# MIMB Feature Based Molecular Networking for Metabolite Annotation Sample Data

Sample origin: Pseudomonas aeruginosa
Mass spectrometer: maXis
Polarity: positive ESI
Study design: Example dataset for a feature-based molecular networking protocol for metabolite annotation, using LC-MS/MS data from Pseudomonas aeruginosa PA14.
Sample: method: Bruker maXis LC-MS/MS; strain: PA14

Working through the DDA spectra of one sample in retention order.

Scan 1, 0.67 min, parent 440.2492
strong (>30%): 244.129 [C10H18N3O4+ (C10H16N2O2 lost)] 147.077 [C5H11N2O3+] 230.114 [C9H16N3O4+] 70.066 [C4H8N+]
medium (5-30%): 215.138 [C10H19N2O3+] 169.135 140.072 [C7H10NO2+] 245.132 130.050 [C5H8NO3+] 185.165 [C10H21N2O+] 184.106 212.103 [C9H14N3O3+] 185.091 [C8H13N2O3+] 86.098
Likely formula C20H33N5O6 ([M+H]+, ion C20H34N5O6+). Confidence 0.93.
Candidates for C20H33N5O6 [M+H]+, with the chance of each: CC(C)C(NC(=O)C1CCCN1)C(=O)N1CCCC1C(=O)NC(CCC(N)=O)C(=O)O (in silico) 20%; something else 80%

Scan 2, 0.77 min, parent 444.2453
strong (>30%): 215.138 230.114 [C9H16N3O4+] 140.070 [C7H10NO2+] 184.108 [C8H14N3O2+] 70.067 244.130 [C10H18N3O4+]
medium (5-30%): 185.092 [C8H13N2O3+] 212.104 [C11H16O4+•] 86.097 [C5H12N+] 147.076 [C5H11N2O3+] 133.062 [C7H7N3+•] 185.163 231.115 157.098
Likely formula C19H33N5O7 ([M+H]+, ion C19H34N5O7+). Likely class: Carboxylic acids and derivatives. Confidence 0.94.
Candidates for C19H33N5O7 [M+H]+, with the chance of each: CC(C)C(NC(=O)C1CCCN1C(=O)C(NC(=O)C(N)CCC(N)=O)C(C)O)C(=O)O (in silico) 16%; something else 84%

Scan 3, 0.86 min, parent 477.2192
strong (>30%): 203.103 [C8H15N2O4+] 231.098 [C9H15N2O5+] 183.113 [C9H15N2O2+] 229.118 [C10H17N2O4+] 102.056 [C4H8NO2+]
medium (5-30%): 140.069 [C5H8N4O+•] 230.123 159.083 158.081 [C7H12NO3+] 204.109 185.090 378.128 [C17H20N3O7+ (C2H13NO3 lost)] 72.086 74.061
Likely formula C19H32N4O10 ([M+H]+, ion C19H33N4O10+). Likely class: Polypeptides. Confidence 0.92.
Candidates for C19H32N4O10 [M+H]+, with the chance of each: CC(C)C(NC(=O)C(CCC(=O)O)NC(=O)C(CCC(=O)O)NC(=O)C(N)C(C)O)C(=O)O (in silico) 14%; something else 86%
